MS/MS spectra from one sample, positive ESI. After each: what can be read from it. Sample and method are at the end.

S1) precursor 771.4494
LARGE [above 20% of base peak] at m/z 89.0598 [C4H9O2+]	771.4510 [C38H68NaO14+ precursor].
SMALL [below 20%] at m/z 57.0703 [C4H9+]	67.0547 [C5H7+]	71.0859 [C5H11+]	73.0287 [C3H5O2+]	79.0545 [C6H7+]	81.0702 [C6H9+]	85.1012 [C6H13+]	87.0442 [C4H7O2+]	93.0700 [C7H9+]	95.0856 [C7H11+]	105.0699 [C8H9+]	107.0859 [C8H11+]	111.0417 [C4H8NaO2+]	126.0296	133.0859	155.0678 [C6H12NaO3+]	177.1123 [C8H17O4+]	183.0989 [C8H16NaO3+]	185.0420 [C6H10NaO5+]	199.0937 [C8H16NaO4+]	213.0725 [C8H14NaO5+]	227.1253 [C10H20NaO4+]	243.1208 [C10H20NaO5+]	271.1518 [C12H24NaO5+]	447.3464	713.4461.
What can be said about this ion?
C38H68NaO14+; most likely C38H68O14 as [M+Na]+. No structure assigned. This ion alone may not settle the call. tR 382 s.

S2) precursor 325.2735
LARGE [above 20% of base peak] at m/z 62.0604	67.0545 [C5H7+]	69.0702 [C5H9+]	81.0700 [C6H9+]	93.0701 [C7H9+]	95.0855 [C7H11+]	109.1011 [C8H13+]	121.1012 [C9H13+]	135.1169 [C10H15+]	139.1118 [C9H15O+]	279.2315 [C18H31O2+ loss of C2H6O].
SMALL [below 20%] at m/z 55.0183 [C3H3O+]	55.0547 [C4H7+]	57.0703 [C4H9+]	71.0858 [C5H11+]	79.0545 [C6H7+]	83.0857 [C6H11+]	85.0648 [C5H9O+]	97.0646 [C6H9O+]	107.0855 [C8H11+]	123.1169 [C9H15+]	145.1012 [C11H13+]	149.1325 [C11H17+]	167.1429 [C11H19O+]	251.2370 [C17H31O+ loss of C3H6O2]	261.2208 [C18H29O+ loss of C2H8O2]	280.2342	325.2708 [C20H37O3+ precursor].
Identity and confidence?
The ion is C20H37O3+. tR 477 s.

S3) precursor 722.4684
LARGE [above 20% of base peak] at m/z 57.0704 [C4H9+]	87.0441 [C4H7O2+]	89.0598 [C4H9O2+]	103.0390 [C4H7O3+]	277.2159 [C18H29O2+].
SMALL [below 20%] at m/z 59.0496 [C3H7O+]	103.0753	121.0648 [C8H9O+]	131.0703 [C6H11O3+]	133.0860	147.0653 [C6H11O4+]	147.0805 [C10H11O+]	149.0963	165.0910 [C10H13O2+]	175.0967 [C8H15O4+]	177.1122	191.0912	233.1902 [C16H25O+]	235.1158.
Which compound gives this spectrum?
C36H68NO13+; most likely C36H64O13 as [M+NH4]+. No structure assigned. tR 382 s.
Structure candidates for C36H64O13 [M+NH4]+, most likely first: CC(C)(C)CC(C)(C)c1ccc(OCCOCCOCCOCCOCCOCCOCCOCCOCCOCCOCC(=O)O)cc1: 0.49; CCCCCCCCc1ccc(OCCOCCOCCOCCOCCOCCOCCOCCOCCOCCOCC(=O)O)cc1: 0.27; none of these: 0.24

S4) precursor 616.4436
LARGE [above 20% of base peak] at m/z 71.0858 [C5H11+]	73.0287 [C3H5O2+]	89.0598	115.0754 [C6H11O2+]	133.0859.
SMALL [below 20%] at m/z 57.0703 [C4H9+]	59.0495 [C3H7O+]	71.0495 [C4H7O+]	73.0651	81.0699 [C6H9+]	85.1014 [C6H13+]	87.0442 [C4H7O2+]	93.0698 [C7H9+]	95.0854 [C7H11+]	103.0389 [C4H7O3+]	107.0854 [C8H11+]	109.1011 [C8H13+]	121.0647 [C8H9O+]	121.1010	135.1170 [C10H15+]	147.0805 [C10H11O+]	159.1015 [C8H15O3+]	165.0914 [C10H13O2+]	177.1124	247.2060 [C17H27O+]	291.2316 [C19H31O2+]	359.2945	616.4503.
What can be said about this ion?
The ion is best explained as C33H62NO9+. tR 442 s.

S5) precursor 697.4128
LARGE [above 20% of base peak] at m/z 697.4136 [C35H62NaO12+ precursor].
SMALL [below 20%] at m/z 57.0340 [C3H5O+]	57.0703 [C4H9+]	71.0858 [C5H11+]	81.0699 [C6H9+]	85.1011 [C6H13+]	87.0441 [C4H7O2+]	89.0598 [C4H9O2+]	111.0415 [C4H8NaO2+]	126.0286	133.0859	141.0161 [C4H6NaO4+]	155.0681 [C6H12NaO3+]	169.0468 [C6H10NaO4+]	177.1121 [C8H17O4+]	183.0991 [C8H16NaO3+]	185.0421 [C6H10NaO5+]	199.0939 [C8H16NaO4+]	213.0732 [C8H14NaO5+]	229.0681 [C8H14NaO6+]	243.1202 [C10H20NaO5+]	257.0995 [C10H18NaO6+]	271.1524 [C12H24NaO5+]	287.1458 [C12H24NaO6+]	345.1532	433.2021	639.4081	640.4106.
Annotation?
C35H62NaO12+; most likely C35H62O12 as [M+Na]+. No structure assigned. tR 405 s.
Structure candidates for C35H62O12 [M+Na]+, most likely first: CCCCCCCCCc1ccc(OCCOCCOCCOCCOCCOCCOCCOCCOCCOCC(=O)O)cc1: 0.12; CC(C)(C)CC(C)(C)c1ccc(OCCOCCCOCCOCCOCCOCCOCCOCCOCCOCC(=O)O)cc1 (in silico): 0.03; none of these: 0.85

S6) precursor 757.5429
LARGE [above 20% of base peak] at m/z 757.5435 [C40H78NaO11+ precursor].
SMALL [below 20%] at m/z 57.0340 [C3H5O+]	59.0496 [C3H7O+]	81.0313 [C3H6NaO+]	86.8871	87.0444 [C4H7O2+]	87.9492	89.0596	91.9304	99.0808 [C6H11O+]	117.1094	157.1228 [C9H17O2+]	233.1118	255.8283	557.3604.
Identity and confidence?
C40H78NaO11+; most likely C40H78O11 as [M+Na]+. No structure assigned. Class: Glycerolipids. This ion alone may not settle the call. tR 563 s.

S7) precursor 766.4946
LARGE [above 20% of base peak] at m/z 57.0704 [C4H9+]	87.0442 [C4H7O2+]	89.0598 [C4H9O2+]	103.0390 [C4H7O3+].
SMALL [below 20%] at m/z 59.0496 [C3H7O+]	121.0648 [C8H9O+]	131.0703 [C6H11O3+]	133.0860	147.0654 [C6H11O4+]	147.0806 [C10H11O+]	149.0962 [C10H13O+]	165.0910 [C10H13O2+]	175.0967 [C8H15O4+]	177.1123 [C8H17O4+]	191.0914	233.1902 [C16H25O+]	235.1155	277.2159 [C18H29O2+].
Annotation?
C38H72NO14+; most likely C38H68O14 as [M+NH4]+. No structure assigned. Class: Benzene and substituted derivatives. tR 382 s.
Structure candidates for C38H68O14 [M+NH4]+, most likely first: CCCCCCCCc1ccc(OCCOCCOCCOCCOCCOCCOCCOCCOCCOCCOCCOCC(=O)O)cc1: 0.16; CC(C)(C)CC(C)(C)c1ccc(OCCOCCOCCOCCOCCOCCOCCOCCOCCOCCOCCOCC(=O)O)cc1 (in silico): 0.16; none of these: 0.68

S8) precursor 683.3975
LARGE [above 20% of base peak] at m/z 683.3989 [C34H60NaO12+ precursor].
SMALL [below 20%] at m/z 57.0705 [C4H9+]	67.0546 [C5H7+]	71.0858 [C5H11+]	73.0288 [C3H5O2+]	73.0651 [C4H9O+]	81.0700 [C6H9+]	87.0442 [C4H7O2+]	89.0598 [C4H9O2+]	93.0700 [C7H9+]	95.0856 [C7H11+]	111.0417 [C4H8NaO2+]	121.0647 [C8H9O+]	126.0288	131.0856 [C10H11+]	133.0860	141.0159 [C4H6NaO4+]	155.0677 [C6H12NaO3+]	169.0469 [C6H10NaO4+]	177.1125 [C8H17O4+]	183.0991 [C8H16NaO3+]	185.0422 [C6H10NaO5+]	199.0936 [C8H16NaO4+]	213.0733 [C8H14NaO5+]	257.0998 [C10H18NaO6+]	271.1521 [C12H24NaO5+]	625.3929	626.3967.
Identity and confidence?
C34H60NaO12+; most likely C34H60O12 as [M+Na]+. No structure assigned. This ion alone may not settle the call. tR 382 s.

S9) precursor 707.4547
LARGE [above 20% of base peak] at m/z 71.0858 [C5H11+]	85.1013 [C6H13+]	87.0441 [C4H7O2+]	89.0598 [C4H9O2+]	103.0390 [C4H7O3+]	133.0859	707.4557 [C34H68NaO13+ precursor].
SMALL [below 20%] at m/z 57.0703 [C4H9+]	59.0496 [C3H7O+]	73.0287 [C3H5O2+]	81.0699 [C6H9+]	93.0700 [C7H9+]	104.0424	117.0910 [C6H13O2+]	121.0649 [C8H9O+]	131.0703 [C6H11O3+]	135.0804 [C9H11O+]	147.0654 [C6H11O4+]	147.0806 [C10H11O+]	149.0964 [C10H13O+]	165.0908 [C10H13O2+]	175.0966 [C8H15O4+]	177.1122 [C8H17O4+]	261.2208 [C18H29O+]	305.2463	306.2509	447.3444	649.4509.
Identity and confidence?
C34H68NaO13+; most likely C34H68O13 as [M+Na]+. No structure assigned. This ion alone may not settle the call. tR 415 s.

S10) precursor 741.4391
LARGE [above 20% of base peak] at m/z 89.0597 [C4H9O2+]	741.4401 [C37H66NaO13+ precursor].
SMALL [below 20%] at m/z 57.0703 [C4H9+]	67.0545 [C5H7+]	71.0859 [C5H11+]	73.0287 [C3H5O2+]	85.1014 [C6H13+]	87.0441 [C4H7O2+]	93.0700 [C7H9+]	95.0854 [C7H11+]	107.0856 [C8H11+]	111.0417 [C4H8NaO2+]	131.0703 [C6H11O3+]	133.0857	141.0163 [C4H6NaO4+]	155.0677 [C6H12NaO3+]	169.0474 [C6H10NaO4+]	177.1121 [C8H17O4+]	183.0998 [C8H16NaO3+]	199.0938 [C8H16NaO4+]	213.0728 [C8H14NaO5+]	229.0692 [C8H14NaO6+]	243.1208 [C10H20NaO5+]	257.1001 [C10H18NaO6+]	271.1512 [C12H24NaO5+]	287.1462 [C12H24NaO6+]	683.4351	684.4326.
Which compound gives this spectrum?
C37H66NaO13+; most likely C37H66O13 as [M+Na]+. No structure assigned. tR 405 s.
Structure candidates for C37H66O13 [M+Na]+, most likely first: CCCCCCCCCc1ccc(OCCOCCOCCOCCOCCOCCOCCOCCOCCOCCOCC(=O)O)cc1: 0.44; CCC(C)CCC(CC)c1ccc(OCCOCCOCCOCCOCCOCCOCCOCCOCCOCCOCC(=O)O)cc1: 0.05; none of these: 0.51

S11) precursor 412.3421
LARGE [above 20% of base peak] at m/z 85.0285 [C4H5O2+]	86.0965 [C5H12N+]	132.1020 [C6H14NO2+]	412.3427 [C24H46NO4+ precursor].
SMALL [below 20%] at m/z 57.0704 [C4H9+]	60.0813	67.0546 [C5H7+]	69.0702 [C5H9+]	71.0858	81.0701 [C6H9+]	83.0857 [C6H11+]	87.0442	93.0699 [C7H9+]	95.0856 [C7H11+]	97.1012 [C7H13+]	107.0856	109.1013 [C8H13+]	121.1012 [C9H13+]	123.1169 [C9H15+]	135.1169 [C10H15+]	149.1328 [C11H17+]	163.1483 [C12H19+]	233.2264	251.2370 [C17H31O+]	269.2475 [C17H33O2+]	353.2686 [C21H37O4+ loss of C3H9N]	366.3370 [C23H44NO2+ loss of CH2O2].
Best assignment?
acylcarnitine; CAR 17:1; C24H45NO4; [M+H]+. tR 427 s.

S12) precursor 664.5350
LARGE [above 20% of base peak] at m/z 227.2008 [C14H27O2+].
SMALL [below 20%] at m/z 57.0704	59.0496 [C3H7O+]	171.1380 [C10H19O2+]	199.1694 [C12H23O2+]	228.2050	255.2318 [C16H31O2+]	283.2628 [C18H35O2+].
What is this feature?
C36H74NO9+; most likely C36H70O9 as [M+NH4]+. No structure assigned. tR 567 s.
Structure candidates for C36H70O9 [M+NH4]+, most likely first: CCCCCCCCCCCC(=O)OCCOCCOCCOCCOCCOCCOC(=O)CCCCCCCCCCC: 0.30; none of these: 0.70

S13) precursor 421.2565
LARGE [above 20% of base peak] at m/z 361.2350 [C20H34NaO4+ loss of C2H4O2]	421.2552 [C22H38NaO6+ precursor].
SMALL [below 20%] at m/z 57.0704 [C4H9+]	67.0545 [C5H7+]	69.0702 [C5H9+]	79.0543	81.0701 [C6H9+]	83.0857	86.0965	89.0595	93.0698 [C7H9+]	95.0855 [C7H11+]	97.1011 [C7H13+]	98.9753	107.0856 [C8H11+]	109.1010 [C8H13+]	116.9854	121.1012 [C9H13+]	123.1164 [C9H15+]	129.0182 [C5H5O4+]	135.1164 [C10H15+]	149.1326 [C11H17+]	157.0133	219.2113 [C16H27+]	227.2006 [C14H27O2+]	253.2160 [C16H29O2+]	301.2135 [C18H30NaO2+]	362.2384.
Annotation?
C22H38NaO6+; most likely C22H38O6 as [M+Na]+. No structure assigned. tR 428 s.

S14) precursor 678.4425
LARGE [above 20% of base peak] at m/z 57.0704 [C4H9+]	87.0441 [C4H7O2+]	89.0598 [C4H9O2+]	103.0390 [C4H7O3+].
SMALL [below 20%] at m/z 59.0496 [C3H7O+]	103.0752	121.0648 [C8H9O+]	131.0703 [C6H11O3+]	133.0860	147.0654 [C6H11O4+]	147.0806 [C10H11O+]	149.0962	165.0910 [C10H13O2+]	175.0967 [C8H15O4+]	177.1124 [C8H17O4+]	191.0915	233.1901 [C16H25O+]	277.2159 [C18H29O2+]	321.2419.
What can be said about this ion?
C34H64NO12+; most likely C34H60O12 as [M+NH4]+. No structure assigned. tR 382 s.
Structure candidates for C34H60O12 [M+NH4]+, most likely first: CC(C)(C)CC(C)(C)c1ccc(OCCOCCOCCOCCOCCOCCOCCOCCOCCOCC(=O)O)cc1 (in silico): 0.13; CCCCCCCCc1ccc(OCCOCCOCCOCCOCCOCCOCCOCCOCCOCC(=O)O)cc1: 0.09; none of these: 0.78

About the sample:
Species: Homo sapiens
Instrument: Q Exactive
Study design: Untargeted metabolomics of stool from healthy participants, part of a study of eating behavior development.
Sample metadata: clinical group: healthy; extract: ethanol-water (9:1); method: C18 RP-UHPLC, Q Exactive, positive mode; material: stool
Data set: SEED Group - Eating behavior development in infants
